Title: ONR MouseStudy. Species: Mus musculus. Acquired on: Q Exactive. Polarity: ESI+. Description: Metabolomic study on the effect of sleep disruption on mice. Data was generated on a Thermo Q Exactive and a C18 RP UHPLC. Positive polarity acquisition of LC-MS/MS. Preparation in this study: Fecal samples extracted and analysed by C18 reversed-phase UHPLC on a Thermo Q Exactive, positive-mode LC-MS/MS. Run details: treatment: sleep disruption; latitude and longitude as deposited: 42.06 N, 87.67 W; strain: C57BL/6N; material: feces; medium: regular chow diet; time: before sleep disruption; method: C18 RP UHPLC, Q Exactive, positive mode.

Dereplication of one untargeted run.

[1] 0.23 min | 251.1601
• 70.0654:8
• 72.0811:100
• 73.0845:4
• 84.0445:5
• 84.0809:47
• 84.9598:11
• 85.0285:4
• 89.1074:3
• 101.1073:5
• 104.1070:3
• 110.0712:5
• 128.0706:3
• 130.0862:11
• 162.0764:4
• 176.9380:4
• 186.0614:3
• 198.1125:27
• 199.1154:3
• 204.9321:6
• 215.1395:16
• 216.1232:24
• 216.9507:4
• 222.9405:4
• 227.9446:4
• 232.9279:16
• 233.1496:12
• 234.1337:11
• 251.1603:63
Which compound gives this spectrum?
Ion C10H23N2O5+, likely [M+H]+ of C10H22N2O5; structure open. Likely class: Organooxygen compounds. Confidence 0.98.
Peak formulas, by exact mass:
  70.0654 C4H8N+
  72.0811 C4H10N+
  84.0445 C4H6NO+
  84.0809 C5H10N+
  85.0285 C4H5O2+
  101.1073 C5H13N2+
  130.0862 C6H12NO2+
  198.1125 C10H16NO3+ (loss of 2 H2O + NH3)
  215.1395 C10H19N2O3+ (loss of 2 H2O)
  216.1232 C10H18NO4+ (loss of H2O + NH3)
  233.1496 C10H21N2O4+ (loss of H2O)
  234.1337 C10H20NO5+ (loss of NH3)
  251.1603 precursor
Ranked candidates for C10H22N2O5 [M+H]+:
  NCCCCNCC(=O)C(O)C(O)C(O)CO (in silico): 5%
  NCCCCNCC1(O)OC(CO)C(O)C1O (in silico): 4%
  NCCCCNCC1(O)OCC(O)C(O)C1O (in silico): 3%
  not listed: 88%

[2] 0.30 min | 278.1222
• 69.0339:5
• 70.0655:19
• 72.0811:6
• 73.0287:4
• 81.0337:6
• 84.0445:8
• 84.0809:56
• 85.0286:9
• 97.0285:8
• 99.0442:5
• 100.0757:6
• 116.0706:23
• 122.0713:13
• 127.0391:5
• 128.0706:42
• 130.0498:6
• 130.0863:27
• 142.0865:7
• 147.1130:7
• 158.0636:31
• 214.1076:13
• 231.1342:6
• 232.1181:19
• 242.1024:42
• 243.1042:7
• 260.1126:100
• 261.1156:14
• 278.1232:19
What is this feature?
Ion C11H20NO7+, likely [M+H]+ of C11H19NO7; structure open. Likely class: Carboxylic acids and derivatives. Confidence 0.97.
Peak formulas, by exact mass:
  69.0339 C4H5O+
  70.0655 C4H8N+
  72.0811 C4H10N+
  73.0287 C3H5O2+
  81.0337 C5H5O+
  84.0445 C4H6NO+
  84.0809 C5H10N+
  85.0286 C4H5O2+
  97.0285 C5H5O2+
  99.0442 C5H7O2+
  100.0757 C5H10NO+
  116.0706 C5H10NO2+
  127.0391 C6H7O3+
  128.0706 C6H10NO2+
  130.0498 C5H8NO3+
  130.0863 C6H12NO2+
  142.0865 C7H12NO2+
  214.1076 C10H16NO4+ (loss of CH2O2 + H2O)
  232.1181 C10H18NO5+ (loss of CH2O2)
  242.1024 C11H16NO5+ (loss of 2 H2O)
  260.1126 C11H18NO6+ (loss of H2O)
  278.1232 precursor
Ranked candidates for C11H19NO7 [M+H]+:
  O=C(CN1CCCC1C(=O)O)C(O)C(O)C(O)CO: 24%
  N-(1-Deoxy-1-fructosyl)proline, O=C(O)C1CCCN1CC1(O)OC(CO)C(O)C1O: 15%
  O=C(O)C1CCCN1CC1(O)OCC(O)C(O)C1O: 11%
  O=C(OCC1(O)OC(CO)C(O)C1O)C1CCCN1: 4%
  O=CC(OC(=O)C1CCCN1)C(O)C(O)C(O)CO: 3%
  not listed: 43%

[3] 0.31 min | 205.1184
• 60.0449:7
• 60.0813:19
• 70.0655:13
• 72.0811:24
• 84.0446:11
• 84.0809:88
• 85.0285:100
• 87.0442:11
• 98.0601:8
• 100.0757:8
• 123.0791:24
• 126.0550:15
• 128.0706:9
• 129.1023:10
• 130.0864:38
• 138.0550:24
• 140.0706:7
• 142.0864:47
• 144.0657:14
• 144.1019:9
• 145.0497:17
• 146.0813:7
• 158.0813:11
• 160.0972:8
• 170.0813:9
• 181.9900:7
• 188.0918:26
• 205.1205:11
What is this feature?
Ion C8H17N2O4+, likely [M+H]+ of C8H16N2O4; structure open. Likely class: Carboxylic acids and derivatives. Confidence 0.90.
Peak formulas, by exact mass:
  60.0449 C2H6NO+
  60.0813 C3H10N+
  70.0655 C4H8N+
  72.0811 C4H10N+
  84.0446 C4H6NO+
  84.0809 C5H10N+
  85.0285 C4H5O2+
  87.0442 C4H7O2+
  98.0601 C5H8NO+
  100.0757 C5H10NO+
  126.0550 C6H8NO2+ (loss of C2H9NO2)
  128.0706 C6H10NO2+ (loss of C2H7NO2)
  129.1023 C6H13N2O+ (loss of C2H4O3)
  130.0864 C6H12NO2+ (loss of C2H5NO2)
  138.0550 C7H8NO2+ (loss of CH9NO2)
  140.0706 C7H10NO2+ (loss of CH7NO2)
  142.0864 C7H12NO2+ (loss of CH5NO2)
  144.0657 C6H10NO3+ (loss of C2H7NO)
  144.1019 C7H14NO2+ (loss of CH3NO2)
  145.0497 C6H9O4+ (loss of C2H8N2)
  146.0813 C6H12NO3+ (loss of C2H5NO)
  158.0813 C7H12NO3+ (loss of CH5NO)
  160.0972 C7H14NO3+ (loss of CH3NO)
  170.0813 C8H12NO3+ (loss of H2O + NH3)
  188.0918 C8H14NO4+ (loss of NH3)
  205.1205 precursor
Ranked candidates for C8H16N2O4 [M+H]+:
  CML - carboxymethyl lysine, NC(CCCCNCC(=O)O)C(=O)O: 16%
  6-amino-2-[(2-hydroxyacetyl)amino]hexanoic acid, NCCCCC(NC(=O)CO)C(=O)O (in silico): 5%
  GALA- N6 glycoloyl lysine, NC(CCCCNC(=O)CO)C(=O)O: 4%
  N-(1-Carboxymethyl)-lysine, NCCCCC(NCC(=O)O)C(=O)O: 3%
  not listed: 72%

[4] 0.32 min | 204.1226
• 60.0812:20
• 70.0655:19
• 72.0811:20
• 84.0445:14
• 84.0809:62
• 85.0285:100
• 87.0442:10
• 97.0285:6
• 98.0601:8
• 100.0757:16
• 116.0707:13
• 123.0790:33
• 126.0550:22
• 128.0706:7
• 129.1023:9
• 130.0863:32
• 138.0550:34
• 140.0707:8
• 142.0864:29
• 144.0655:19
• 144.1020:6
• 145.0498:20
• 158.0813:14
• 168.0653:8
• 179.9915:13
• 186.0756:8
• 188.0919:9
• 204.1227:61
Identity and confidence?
The ion is C9H18NO4+. Confidence 1.00.
Peak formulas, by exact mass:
  60.0812 C3H10N+
  70.0655 C4H8N+
  72.0811 C4H10N+
  84.0445 C4H6NO+
  84.0809 C5H10N+
  85.0285 C4H5O2+
  87.0442 C4H7O2+
  97.0285 C5H5O2+
  98.0601 C5H8NO+
  100.0757 C5H10NO+
  116.0707 C5H10NO2+ (loss of C4H8O2)
  126.0550 C6H8NO2+ (loss of C3H10O2)
  128.0706 C6H10NO2+ (loss of C3H8O2)
  130.0863 C6H12NO2+ (loss of C3H6O2)
  138.0550 C7H8NO2+ (loss of C2H10O2)
  140.0707 C7H10NO2+ (loss of C2H8O2)
  142.0864 C7H12NO2+ (loss of C2H6O2)
  144.0655 C6H10NO3+ (loss of C3H8O)
  144.1020 C7H14NO2+ (loss of C2H4O2)
  145.0498 C6H9O4+ (loss of C3H9N)
  158.0813 C7H12NO3+ (loss of C2H6O)
  188.0919 C8H14NO4+ (loss of CH4)
  204.1227 precursor

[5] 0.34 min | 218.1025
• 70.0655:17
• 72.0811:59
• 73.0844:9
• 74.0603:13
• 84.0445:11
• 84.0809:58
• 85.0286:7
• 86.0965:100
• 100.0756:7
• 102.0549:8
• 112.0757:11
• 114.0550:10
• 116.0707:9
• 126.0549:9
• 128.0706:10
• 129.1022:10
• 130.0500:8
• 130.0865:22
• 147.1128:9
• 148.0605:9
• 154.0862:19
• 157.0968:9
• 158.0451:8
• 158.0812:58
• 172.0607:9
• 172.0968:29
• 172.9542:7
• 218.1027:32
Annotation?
Ion C9H16NO5+, likely [M+H]+ of C9H15NO5; structure open. Likely class: Carboxylic acids and derivatives. Confidence 0.95.
Peak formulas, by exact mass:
  70.0655 C4H8N+
  72.0811 C4H10N+
  74.0603 C3H8NO+
  84.0445 C4H6NO+
  84.0809 C5H10N+
  85.0286 C4H5O2+
  86.0965 C5H12N+
  100.0756 C5H10NO+
  102.0549 C4H8NO2+
  112.0757 C6H10NO+
  114.0550 C5H8NO2+
  116.0707 C5H10NO2+
  126.0549 C6H8NO2+ (loss of C3H8O3)
  128.0706 C6H10NO2+ (loss of C3H6O3)
  130.0500 C5H8NO3+ (loss of C4H8O2)
  130.0865 C6H12NO2+ (loss of C3H4O3)
  148.0605 C5H10NO4+ (loss of C4H6O)
  154.0862 C8H12NO2+ (loss of CH2O2 + H2O)
  158.0451 C6H8NO4+ (loss of C3H8O)
  158.0812 C7H12NO3+ (loss of C2H4O2)
  172.0607 C7H10NO4+ (loss of C2H6O)
  172.0968 C8H14NO3+ (loss of CH2O2)
  218.1027 precursor

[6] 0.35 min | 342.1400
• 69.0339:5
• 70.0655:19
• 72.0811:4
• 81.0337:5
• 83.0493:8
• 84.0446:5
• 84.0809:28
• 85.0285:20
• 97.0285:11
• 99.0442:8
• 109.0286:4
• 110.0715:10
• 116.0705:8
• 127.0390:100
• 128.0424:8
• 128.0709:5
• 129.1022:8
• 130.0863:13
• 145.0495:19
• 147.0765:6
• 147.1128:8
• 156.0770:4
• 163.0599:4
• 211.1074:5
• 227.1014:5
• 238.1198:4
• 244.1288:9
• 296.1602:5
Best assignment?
The ion is C12H24NO10+. Confidence 1.00.
Peak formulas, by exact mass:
  69.0339 C4H5O+
  81.0337 C5H5O+
  83.0493 C5H7O+
  85.0285 C4H5O2+
  97.0285 C5H5O2+
  99.0442 C5H7O2+
  127.0390 C6H7O3+
  145.0495 C6H9O4+
  163.0599 C6H11O5+

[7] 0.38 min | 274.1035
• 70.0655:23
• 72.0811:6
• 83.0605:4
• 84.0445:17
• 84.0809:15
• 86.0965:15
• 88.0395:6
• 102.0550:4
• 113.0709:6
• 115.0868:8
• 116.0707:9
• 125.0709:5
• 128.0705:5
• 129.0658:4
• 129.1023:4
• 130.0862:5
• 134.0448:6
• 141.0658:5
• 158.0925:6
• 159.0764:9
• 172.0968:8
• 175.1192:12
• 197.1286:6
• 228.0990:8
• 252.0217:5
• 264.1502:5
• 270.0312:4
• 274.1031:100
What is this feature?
Best ion formula, uncertain: C10H16N3O6+. Confidence 0.53.
Peak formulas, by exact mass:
  70.0655 C4H8N+
  72.0811 C4H10N+
  83.0605 C4H7N2+
  84.0445 C4H6NO+
  84.0809 C5H10N+
  86.0965 C5H12N+
  88.0395 C3H6NO2+
  102.0550 C4H8NO2+
  113.0709 C5H9N2O+
  115.0868 C5H11N2O+
  116.0707 C5H10NO2+
  125.0709 C6H9N2O+
  128.0705 C6H10NO2+
  129.0658 C5H9N2O2+
  129.1023 C6H13N2O+
  130.0862 C6H12NO2+
  134.0448 C4H8NO4+
  141.0658 C6H9N2O2+
  158.0925 C6H12N3O2+
  159.0764 C6H11N2O3+
  172.0968 C8H14NO3+
  228.0990 C9H14N3O4+ (loss of CH2O2)
  274.1031 precursor

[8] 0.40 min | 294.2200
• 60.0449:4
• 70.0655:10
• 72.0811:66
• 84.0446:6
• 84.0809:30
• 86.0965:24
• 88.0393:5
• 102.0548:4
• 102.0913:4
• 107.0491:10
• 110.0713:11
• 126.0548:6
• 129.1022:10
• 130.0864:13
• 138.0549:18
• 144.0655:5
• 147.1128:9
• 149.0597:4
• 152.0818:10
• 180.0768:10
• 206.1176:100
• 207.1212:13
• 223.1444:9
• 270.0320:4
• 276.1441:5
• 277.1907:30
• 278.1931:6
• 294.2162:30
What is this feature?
Ion C16H28N3O2+, likely [M+H]+ of C16H27N3O2; structure open. Confidence 0.92.
Peak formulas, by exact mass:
  70.0655 C4H8N+
  72.0811 C4H10N+
  84.0446 C4H6NO+
  84.0809 C5H10N+
  86.0965 C5H12N+
  88.0393 C3H6NO2+
  102.0913 C5H12NO+
  107.0491 C7H7O+
  110.0713 C5H8N3+
  126.0548 C6H8NO2+
  129.1022 C6H13N2O+
  130.0864 C6H12NO2+
  138.0549 C7H8NO2+
  147.1128 C6H15N2O2+
  149.0597 C9H9O2+
  152.0818 C7H10N3O+
  180.0768 C8H10N3O2+
  206.1176 C12H16NO2+ (loss of C4H12N2)
  223.1444 C12H19N2O2+ (loss of C4H9N)
  277.1907 C16H25N2O2+ (loss of NH3)
  294.2162 precursor
Ranked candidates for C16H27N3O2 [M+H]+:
  NCCCCNCCCNC(=O)CCc1ccc(O)cc1 (in silico): 17%
  NCCCNCCCCNC(=O)CCc1ccc(O)cc1 (in silico): 5%
  not listed: 78%

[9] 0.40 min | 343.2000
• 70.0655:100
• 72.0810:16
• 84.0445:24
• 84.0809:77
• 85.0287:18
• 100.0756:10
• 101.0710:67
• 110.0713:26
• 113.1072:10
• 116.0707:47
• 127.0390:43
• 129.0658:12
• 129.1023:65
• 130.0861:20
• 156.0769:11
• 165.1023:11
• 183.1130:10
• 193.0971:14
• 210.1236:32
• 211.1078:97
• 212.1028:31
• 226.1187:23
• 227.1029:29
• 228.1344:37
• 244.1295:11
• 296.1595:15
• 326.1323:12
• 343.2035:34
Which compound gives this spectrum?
Ion C15H27N4O5+, likely [M+H]+ of C15H26N4O5; structure open. Likely class: Carboxylic acids and derivatives. Confidence 0.97.
Peak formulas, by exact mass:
  70.0655 C4H8N+
  72.0810 C4H10N+
  84.0445 C4H6NO+
  84.0809 C5H10N+
  85.0287 C4H5O2+
  100.0756 C5H10NO+
  101.0710 C4H9N2O+
  110.0713 C5H8N3+
  113.1072 C6H13N2+
  116.0707 C5H10NO2+
  127.0390 C6H7O3+
  129.0658 C5H9N2O2+
  129.1023 C6H13N2O+
  130.0861 C6H12NO2+
  156.0769 C6H10N3O2+
  165.1023 C9H13N2O+
  183.1130 C9H15N2O2+
  193.0971 C10H13N2O2+
  210.1236 C10H16N3O2+
  211.1078 C10H15N2O3+
  212.1028 C9H14N3O3+
  226.1187 C10H16N3O3+
  227.1029 C10H15N2O4+
  228.1344 C10H18N3O3+
  244.1295 C10H18N3O4+ (loss of C5H9NO)
  296.1595 C14H22N3O4+ (loss of CH5NO)

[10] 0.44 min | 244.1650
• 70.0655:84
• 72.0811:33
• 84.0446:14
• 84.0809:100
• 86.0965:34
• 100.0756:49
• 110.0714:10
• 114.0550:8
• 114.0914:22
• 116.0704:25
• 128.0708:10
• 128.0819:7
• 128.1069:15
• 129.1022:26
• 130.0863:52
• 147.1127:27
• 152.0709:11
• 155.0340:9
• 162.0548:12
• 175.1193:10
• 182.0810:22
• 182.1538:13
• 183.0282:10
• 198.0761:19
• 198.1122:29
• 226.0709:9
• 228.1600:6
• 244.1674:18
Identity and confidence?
Ion C11H22N3O3+, likely [M+H]+ of C11H21N3O3; structure open. Likely class: Carboxylic acids and derivatives. Confidence 0.98.
Peak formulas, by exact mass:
  70.0655 C4H8N+
  72.0811 C4H10N+
  84.0446 C4H6NO+
  84.0809 C5H10N+
  86.0965 C5H12N+
  100.0756 C5H10NO+
  110.0714 C5H8N3+
  114.0550 C5H8NO2+
  114.0914 C6H12NO+
  116.0704 C5H10NO2+
  128.0708 C6H10NO2+
  128.0819 C5H10N3O+
  128.1069 C7H14NO+
  129.1022 C6H13N2O+
  130.0863 C6H12NO2+
  147.1127 C6H15N2O2+ (loss of C5H7NO)
  152.0709 C8H10NO2+ (loss of C3H12N2O)
  198.1122 C10H16NO3+ (loss of CH6N2)
  244.1674 precursor
Ranked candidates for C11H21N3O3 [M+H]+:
  prolyllysine, NCCCCC(NC(=O)C1CCCN1)C(=O)O: 9%
  Lysylproline, NCCCCC(N)C(=O)N1CCCC1C(=O)O: 3%
  not listed: 88%

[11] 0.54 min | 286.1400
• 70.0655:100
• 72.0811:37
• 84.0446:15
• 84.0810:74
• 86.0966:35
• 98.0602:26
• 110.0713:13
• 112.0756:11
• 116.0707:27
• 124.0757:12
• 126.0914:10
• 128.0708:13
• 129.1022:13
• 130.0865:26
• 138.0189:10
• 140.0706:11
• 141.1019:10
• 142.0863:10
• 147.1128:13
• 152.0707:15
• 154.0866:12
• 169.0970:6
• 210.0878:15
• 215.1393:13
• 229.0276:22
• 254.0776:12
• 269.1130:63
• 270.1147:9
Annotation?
Formula C12H19N3O5 ([M+H]+), rings plus double bonds: 5. No structure assigned.
Peak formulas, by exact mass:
  70.0655 C4H8N+
  72.0811 C4H10N+
  84.0446 C4H6NO+
  84.0810 C5H10N+
  86.0966 C5H12N+
  98.0602 C5H8NO+
  110.0713 C5H8N3+
  112.0756 C6H10NO+
  116.0707 C5H10NO2+
  124.0757 C7H10NO+
  126.0914 C7H12NO+
  128.0708 C6H10NO2+
  129.1022 C6H13N2O+
  130.0865 C6H12NO2+
  138.0189 C6H4NO3+
  140.0706 C7H10NO2+
  141.1019 C7H13N2O+
  142.0863 C7H12NO2+
  147.1128 C6H15N2O2+
  152.0707 C8H10NO2+
  154.0866 C8H12NO2+
  169.0970 C8H13N2O2+
  210.0878 C9H12N3O3+ (loss of C3H8O2)
  215.1393 C10H19N2O3+ (loss of C2HNO2)
  269.1130 C12H17N2O5+ (loss of NH3)

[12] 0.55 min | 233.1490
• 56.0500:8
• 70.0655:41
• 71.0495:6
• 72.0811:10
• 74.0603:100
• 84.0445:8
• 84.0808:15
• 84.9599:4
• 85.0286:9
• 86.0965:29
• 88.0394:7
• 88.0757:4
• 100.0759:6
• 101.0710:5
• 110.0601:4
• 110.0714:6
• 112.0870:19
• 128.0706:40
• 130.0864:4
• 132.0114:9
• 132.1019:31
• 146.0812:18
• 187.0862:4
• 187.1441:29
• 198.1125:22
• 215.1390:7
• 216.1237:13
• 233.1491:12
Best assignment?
Ion C10H21N2O4+, likely [M+H]+ of C10H20N2O4; structure open. Likely class: Carboxylic acids and derivatives. Confidence 0.99.
Peak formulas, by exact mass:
  56.0500 C3H6N+
  70.0655 C4H8N+
  71.0495 C4H7O+
  72.0811 C4H10N+
  74.0603 C3H8NO+
  84.0445 C4H6NO+
  84.0808 C5H10N+
  85.0286 C4H5O2+
  86.0965 C5H12N+
  88.0394 C3H6NO2+
  88.0757 C4H10NO+
  100.0759 C5H10NO+
  101.0710 C4H9N2O+
  110.0601 C6H8NO+
  128.0706 C6H10NO2+
  130.0864 C6H12NO2+
  132.1019 C6H14NO2+
  146.0812 C6H12NO3+ (loss of C4H9NO)
  187.1441 C9H19N2O2+ (loss of CH2O2)
  198.1125 C10H16NO3+ (loss of H2O + NH3)
  215.1390 C10H19N2O3+ (loss of H2O)
  216.1237 C10H18NO4+ (loss of NH3)
  233.1491 precursor
Ranked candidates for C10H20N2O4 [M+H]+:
  Threonylleucine, CC(C)CC(NC(=O)C(N)C(C)O)C(=O)O: 7%
  Thr-Ile, CCC(C)C(NC(=O)C(N)C(C)O)C(=O)O: 6%
  not listed: 87%

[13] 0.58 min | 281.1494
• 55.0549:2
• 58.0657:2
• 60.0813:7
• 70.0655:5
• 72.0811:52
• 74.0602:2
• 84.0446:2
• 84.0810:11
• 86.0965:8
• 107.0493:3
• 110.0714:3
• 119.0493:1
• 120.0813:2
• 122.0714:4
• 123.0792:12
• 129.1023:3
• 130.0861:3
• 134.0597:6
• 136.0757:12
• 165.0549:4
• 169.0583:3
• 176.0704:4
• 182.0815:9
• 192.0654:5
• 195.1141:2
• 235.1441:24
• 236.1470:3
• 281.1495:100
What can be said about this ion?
The ion is C14H21N2O4+. Likely class: Carboxylic acids and derivatives. Confidence 0.98.
Peak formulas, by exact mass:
  58.0657 C3H8N+
  60.0813 C3H10N+
  70.0655 C4H8N+
  72.0811 C4H10N+
  84.0446 C4H6NO+
  84.0810 C5H10N+
  86.0965 C5H12N+
  107.0493 C7H7O+
  123.0792 C8H11O+
  129.1023 C6H13N2O+
  130.0861 C6H12NO2+
  134.0597 C8H8NO+
  136.0757 C8H10NO+
  165.0549 C9H9O3+
  176.0704 C10H10NO2+
  182.0815 C9H12NO3+ (loss of C5H9NO)
  192.0654 C10H10NO3+ (loss of C4H11NO)
  195.1141 C10H15N2O2+ (loss of C4H6O2)
  235.1441 C13H19N2O2+ (loss of CH2O2)
  281.1495 precursor
Ranked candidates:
  C[N+](C)(C)CC(=O)NC(Cc1ccc(O)cc1)C(=O)O as [M]+: 30%
  Val-Tyr, CC(C)C(N)C(=O)NC(Cc1ccc(O)cc1)C(=O)O as [M+H]+: 9%
  not listed: 61%

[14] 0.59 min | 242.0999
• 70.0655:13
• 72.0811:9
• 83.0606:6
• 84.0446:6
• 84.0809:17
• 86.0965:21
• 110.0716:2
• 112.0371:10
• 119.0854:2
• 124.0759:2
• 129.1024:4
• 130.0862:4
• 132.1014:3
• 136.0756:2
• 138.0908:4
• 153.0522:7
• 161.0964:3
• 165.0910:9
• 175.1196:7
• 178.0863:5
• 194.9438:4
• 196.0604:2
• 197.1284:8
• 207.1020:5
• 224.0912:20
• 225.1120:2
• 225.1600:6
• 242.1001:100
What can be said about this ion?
Ion C9H17NNaO5+, likely [M+Na]+ of C9H17NO5; structure open. Confidence 0.96.
Peak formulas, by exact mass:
  70.0655 C4H8N+
  72.0811 C4H10N+
  84.0446 C4H6NO+
  84.0809 C5H10N+
  86.0965 C5H12N+
  112.0371 C3H7NNaO2+
  119.0854 C9H11+
  124.0759 C7H10NO+
  130.0862 C6H12NO2+
  132.1014 C6H14NO2+
  136.0756 C8H10NO+
  138.0908 C8H12NO+
  153.0522 C6H10NaO3+ (loss of C3H7NO2)
  242.1001 precursor
Ranked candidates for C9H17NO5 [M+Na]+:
  pantothenic acid, CC(C)(CO)C(O)C(=O)NCCC(=O)O: 17%
  not listed: 83%

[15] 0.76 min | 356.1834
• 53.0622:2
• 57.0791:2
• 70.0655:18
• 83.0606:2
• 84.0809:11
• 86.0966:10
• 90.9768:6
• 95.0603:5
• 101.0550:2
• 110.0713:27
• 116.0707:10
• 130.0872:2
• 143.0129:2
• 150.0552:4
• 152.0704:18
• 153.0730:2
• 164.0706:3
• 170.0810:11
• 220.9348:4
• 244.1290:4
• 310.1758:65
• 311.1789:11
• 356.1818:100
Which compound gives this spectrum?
The ion is C16H26N3O6+. Confidence 0.90.
Peak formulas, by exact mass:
  70.0655 C4H8N+
  84.0809 C5H10N+
  86.0966 C5H12N+
  95.0603 C5H7N2+
  110.0713 C5H8N3+
  116.0707 C5H10NO2+
  150.0552 C8H8NO2+
  152.0704 C8H10NO2+
  164.0706 C9H10NO2+
  170.0810 C8H12NO3+
  244.1290 C10H18N3O4+
  310.1758 C15H24N3O4+ (loss of CH2O2)
  356.1818 precursor

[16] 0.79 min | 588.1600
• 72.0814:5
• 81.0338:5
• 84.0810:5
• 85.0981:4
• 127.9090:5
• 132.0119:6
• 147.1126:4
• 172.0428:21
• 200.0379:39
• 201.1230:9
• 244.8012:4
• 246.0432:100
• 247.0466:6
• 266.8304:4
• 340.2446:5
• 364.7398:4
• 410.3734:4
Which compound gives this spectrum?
No annotation.

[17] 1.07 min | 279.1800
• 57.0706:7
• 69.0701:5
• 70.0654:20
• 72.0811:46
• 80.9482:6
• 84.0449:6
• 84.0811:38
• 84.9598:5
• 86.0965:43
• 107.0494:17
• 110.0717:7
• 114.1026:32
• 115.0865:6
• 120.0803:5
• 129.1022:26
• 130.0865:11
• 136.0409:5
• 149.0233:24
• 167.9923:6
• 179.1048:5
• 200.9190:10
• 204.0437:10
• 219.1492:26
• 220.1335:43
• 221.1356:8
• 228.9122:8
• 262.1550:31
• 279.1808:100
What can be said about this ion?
The ion is C14H23N4O2+. Confidence 0.99.
Peak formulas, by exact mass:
  57.0706 C4H9+
  69.0701 C5H9+
  70.0654 C4H8N+
  72.0811 C4H10N+
  84.0449 C4H6NO+
  84.0811 C5H10N+
  86.0965 C5H12N+
  107.0494 C7H7O+
  110.0717 C5H8N3+
  114.1026 C5H12N3+
  115.0865 C5H11N2O+
  120.0803 C8H10N+
  129.1022 C6H13N2O+
  130.0865 C6H12NO2+
  219.1492 C13H19N2O+ (loss of CH4N2O)
  220.1335 C13H18NO2+ (loss of CH5N3)
  262.1550 C14H20N3O2+ (loss of NH3)
  279.1808 precursor

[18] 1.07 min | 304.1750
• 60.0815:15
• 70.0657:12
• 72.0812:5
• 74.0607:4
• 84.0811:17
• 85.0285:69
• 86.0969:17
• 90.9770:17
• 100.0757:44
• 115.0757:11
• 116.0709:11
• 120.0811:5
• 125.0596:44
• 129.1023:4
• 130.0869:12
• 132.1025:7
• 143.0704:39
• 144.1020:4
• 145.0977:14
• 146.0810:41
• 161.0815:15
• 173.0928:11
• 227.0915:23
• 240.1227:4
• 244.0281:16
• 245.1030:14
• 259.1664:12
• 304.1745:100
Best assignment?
Level 3: CAR 7:1;O2 | C14H25NO6 | [M+H]+. Only the carbons, unsaturation and extra oxygens of the chain are known.
Peak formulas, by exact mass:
  60.0815 C3H10N+
  70.0657 C4H8N+
  72.0812 C4H10N+
  74.0607 C3H8NO+
  84.0811 C5H10N+
  85.0285 C4H5O2+
  86.0969 C5H12N+
  100.0757 C5H10NO+
  115.0757 C6H11O2+
  116.0709 C5H10NO2+
  120.0811 C8H10N+
  125.0596 C7H9O2+
  130.0869 C6H12NO2+
  132.1025 C6H14NO2+
  143.0704 C7H11O3+
  144.1020 C7H14NO2+
  146.0810 C6H12NO3+
  161.0815 C7H13O4+
  227.0915 C11H15O5+ (loss of C3H11NO)
  240.1227 C12H18NO4+ (loss of C2H8O2)
  245.1030 C11H17O6+ (loss of C3H9N)
  304.1745 precursor

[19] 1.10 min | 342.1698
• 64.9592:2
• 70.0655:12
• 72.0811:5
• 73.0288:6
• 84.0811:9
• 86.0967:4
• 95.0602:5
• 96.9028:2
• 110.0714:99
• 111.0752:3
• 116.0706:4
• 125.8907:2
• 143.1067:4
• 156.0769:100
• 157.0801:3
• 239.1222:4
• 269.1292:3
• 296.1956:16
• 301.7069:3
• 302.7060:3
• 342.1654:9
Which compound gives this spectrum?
Level 4: C20H24NO4+.
Peak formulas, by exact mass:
  70.0655 C4H8N+
  72.0811 C4H10N+
  73.0288 C3H5O2+
  84.0811 C5H10N+
  116.0706 C5H10NO2+

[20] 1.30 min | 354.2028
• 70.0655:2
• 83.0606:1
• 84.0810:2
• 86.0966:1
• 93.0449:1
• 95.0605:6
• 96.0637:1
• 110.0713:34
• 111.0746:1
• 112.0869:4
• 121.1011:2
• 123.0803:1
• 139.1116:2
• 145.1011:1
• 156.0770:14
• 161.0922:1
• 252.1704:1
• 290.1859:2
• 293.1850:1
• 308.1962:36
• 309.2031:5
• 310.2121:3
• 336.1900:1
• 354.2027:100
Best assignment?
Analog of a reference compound (CCCCCC(CC)NC(Cc1cnc[nH]1)C(=O)O); mass difference +86.0004, +C3H2O3. 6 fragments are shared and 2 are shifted. Likely C17H27N3O5, observed as [M+H]+. The formula is firmer than the structure.
Peak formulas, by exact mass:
  83.0606 C4H7N2+
  93.0449 C5H5N2+
  95.0605 C5H7N2+
  110.0713 C5H8N3+
  112.0869 C5H10N3+
  156.0770 C6H10N3O2+
  308.1962 C16H26N3O3+ (loss of CH2O2)
  310.2121 C16H28N3O3+ (loss of CO2)
  336.1900 C17H26N3O4+ (loss of H2O)
  354.2027 precursor

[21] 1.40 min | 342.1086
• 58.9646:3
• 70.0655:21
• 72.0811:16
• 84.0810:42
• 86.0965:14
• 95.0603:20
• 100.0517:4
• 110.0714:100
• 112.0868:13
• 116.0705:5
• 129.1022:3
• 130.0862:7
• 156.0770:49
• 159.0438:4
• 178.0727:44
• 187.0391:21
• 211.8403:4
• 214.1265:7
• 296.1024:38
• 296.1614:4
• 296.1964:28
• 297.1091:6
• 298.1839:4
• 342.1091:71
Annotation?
Ion C17H16N3O5+, likely [M+H]+ of C17H15N3O5; structure open. Confidence 0.73.
Peak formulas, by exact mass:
  70.0655 C4H8N+
  84.0810 C5H10N+
  95.0603 C5H7N2+
  110.0714 C5H8N3+
  112.0868 C5H10N3+
  116.0705 C5H10NO2+
  156.0770 C6H10N3O2+
  159.0438 C10H7O2+
  187.0391 C11H7O3+
  296.1024 C16H14N3O3+ (loss of CH2O2)
  342.1091 precursor

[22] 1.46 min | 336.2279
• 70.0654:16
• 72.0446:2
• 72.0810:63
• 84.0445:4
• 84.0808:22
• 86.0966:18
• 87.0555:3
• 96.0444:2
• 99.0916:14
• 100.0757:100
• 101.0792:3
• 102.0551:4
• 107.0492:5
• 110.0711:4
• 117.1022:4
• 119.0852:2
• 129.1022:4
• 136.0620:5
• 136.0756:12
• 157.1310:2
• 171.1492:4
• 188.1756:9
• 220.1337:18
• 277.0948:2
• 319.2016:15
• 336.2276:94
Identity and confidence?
Ion C18H30N3O3+, likely [M+H]+ of C18H29N3O3; structure open. Confidence 0.87.
Peak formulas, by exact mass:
  70.0654 C4H8N+
  72.0810 C4H10N+
  84.0445 C4H6NO+
  84.0808 C5H10N+
  86.0966 C5H12N+
  99.0916 C5H11N2+
  100.0757 C5H10NO+
  107.0492 C7H7O+
  136.0756 C8H10NO+
  188.1756 C9H22N3O+
  220.1337 C13H18NO2+
  319.2016 C18H27N2O3+ (loss of NH3)
  336.2276 precursor
